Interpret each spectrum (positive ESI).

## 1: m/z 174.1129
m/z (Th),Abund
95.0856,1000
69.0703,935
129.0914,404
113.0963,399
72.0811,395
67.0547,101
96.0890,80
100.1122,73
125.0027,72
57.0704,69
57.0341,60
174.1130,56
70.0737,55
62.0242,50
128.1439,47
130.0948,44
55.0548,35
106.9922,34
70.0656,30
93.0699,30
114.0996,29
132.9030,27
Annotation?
Ion formula C8H16NO3+; adduct and structure open. Possibly formed in the source. (p = 1.00). Elutes at 71 s.
Peak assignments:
- 57.0341 C3H5O+
- 57.0704 C4H9+
- 62.0242 CH4NO2+
- 67.0547 C5H7+
- 69.0703 C5H9+
- 72.0811 C4H10N+
- 95.0856 C7H11+
- 100.1122 C6H14N+
- 113.0963 C7H13O+
- 129.0914 C7H13O2+
- 174.1130 C8H16NO3+ (precursor)

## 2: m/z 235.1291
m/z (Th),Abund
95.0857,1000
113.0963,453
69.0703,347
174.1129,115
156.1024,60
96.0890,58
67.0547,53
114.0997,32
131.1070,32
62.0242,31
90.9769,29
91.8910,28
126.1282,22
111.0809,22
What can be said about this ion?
Likely formula C9H18N2O5 ([M+H]+, ion C9H19N2O5+). (p = 0.94). Elutes at 71 s.
Peak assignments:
- 67.0547 C5H7+
- 69.0703 C5H9+
- 95.0857 C7H11+
- 113.0963 C7H13O+
- 156.1024 C8H14NO2+
- 174.1129 C8H16NO3+
Chance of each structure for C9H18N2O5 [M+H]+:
- [2-(carbamoyloxymethyl)-4-hydroxy-2-methylpentyl] carbamate, CC(O)CC(C)(COC(N)=O)COC(N)=O, p=0.39
- [2-(carbamoyloxymethyl)-5-hydroxy-2-methylpentyl] carbamate, CC(CCCO)(COC(N)=O)COC(N)=O, p=0.03
- other, p=0.58

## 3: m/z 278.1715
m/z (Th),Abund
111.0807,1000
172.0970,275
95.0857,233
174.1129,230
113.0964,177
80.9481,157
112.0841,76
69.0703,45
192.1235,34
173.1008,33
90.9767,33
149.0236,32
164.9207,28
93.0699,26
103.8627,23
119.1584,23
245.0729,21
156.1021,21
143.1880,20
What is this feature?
Ion formula C11H24N3O5+; adduct and structure open. Another ion of the same compound would help confirm this. (p = 0.92). Elutes at 76 s.
Peak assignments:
- 69.0703 C5H9+
- 95.0857 C7H11+
- 111.0807 C7H11O+
- 113.0964 C7H13O+
- 172.0970 C8H14NO3+
- 174.1129 C8H16NO3+

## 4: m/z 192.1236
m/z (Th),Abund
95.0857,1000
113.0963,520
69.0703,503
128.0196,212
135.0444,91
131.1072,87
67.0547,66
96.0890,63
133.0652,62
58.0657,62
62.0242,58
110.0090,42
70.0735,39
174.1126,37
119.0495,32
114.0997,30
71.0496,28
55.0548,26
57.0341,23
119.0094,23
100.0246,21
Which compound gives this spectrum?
Ion formula C8H18NO4+; adduct and structure open. (p = 1.00). Elutes at 54 s.
Peak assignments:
- 58.0657 C3H8N+
- 62.0242 CH4NO2+
- 67.0547 C5H7+
- 69.0703 C5H9+
- 95.0857 C7H11+
- 113.0963 C7H13O+
- 131.1072 C7H15O2+

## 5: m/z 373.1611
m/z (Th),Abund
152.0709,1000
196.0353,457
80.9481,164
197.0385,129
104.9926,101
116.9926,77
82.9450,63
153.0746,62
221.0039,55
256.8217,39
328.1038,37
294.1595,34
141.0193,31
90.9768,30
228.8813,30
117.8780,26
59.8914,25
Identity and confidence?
Likely formula C16H21NO8 ([M+NH4]+, ion C16H25N2O8+). (p = 0.90). Elutes at 28 s.
Peak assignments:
- 116.9926 C2HN2O4+
- 152.0709 C8H10NO2+
- 221.0039 C5H5N2O8+
Chance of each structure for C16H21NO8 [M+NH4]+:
- CCOC(=O)C1OC(Oc2ccc(NC(C)=O)cc2)C(O)C(O)C1O (in silico), p=0.15
- CC(=O)Nc1ccc(OC2OC(COC(C)=O)C(O)C(O)C2O)cc1, p=0.07
- other, p=0.78

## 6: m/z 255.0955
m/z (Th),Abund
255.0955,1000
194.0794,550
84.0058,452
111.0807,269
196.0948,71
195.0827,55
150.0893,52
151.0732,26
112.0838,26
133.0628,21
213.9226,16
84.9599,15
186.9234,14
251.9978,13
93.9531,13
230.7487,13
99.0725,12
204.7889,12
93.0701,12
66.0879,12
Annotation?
Likely formula C9H16N2O5 ([M+Na]+, ion C9H16N2NaO5+). (p = 0.92). Elutes at 78 s.
Peak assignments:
- 84.0058 CH3NNaO2+
- 111.0807 C7H11O+
- 150.0893 C7H13NNaO+
- 151.0732 C7H12NaO2+
- 194.0794 C8H13NNaO3+
- 196.0948 C8H15NNaO3+
- 255.0955 C9H16N2NaO5+ (precursor)

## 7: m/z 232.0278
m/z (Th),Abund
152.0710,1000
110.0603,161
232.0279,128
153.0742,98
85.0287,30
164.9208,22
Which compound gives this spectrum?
Ion formula C8H10NO5S+; adduct and structure open. (p = 1.00). Elutes at 36 s.
Peak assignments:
- 110.0603 C6H8NO+
- 152.0710 C8H10NO2+
- 232.0279 C8H10NO5S+ (precursor)

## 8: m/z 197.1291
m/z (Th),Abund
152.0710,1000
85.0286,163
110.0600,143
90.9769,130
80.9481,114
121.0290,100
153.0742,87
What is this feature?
Ion formula C10H17N2O2+; adduct and structure open. (p = 0.97). Elutes at 47 s.
Peak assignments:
- 85.0286 C4H5O2+
- 110.0600 C6H8NO+
- 152.0710 C8H10NO2+
Chance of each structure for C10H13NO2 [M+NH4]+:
- phenacetin, CCOc1ccc(NC(C)=O)cc1, p=0.20
- other, p=0.80

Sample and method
Organism: Homo sapiens
Instrument: Q Exactive
Sample metadata: material: serum
Dataset: U19 T1000 Serum Untargeted Metabolomics
Accession: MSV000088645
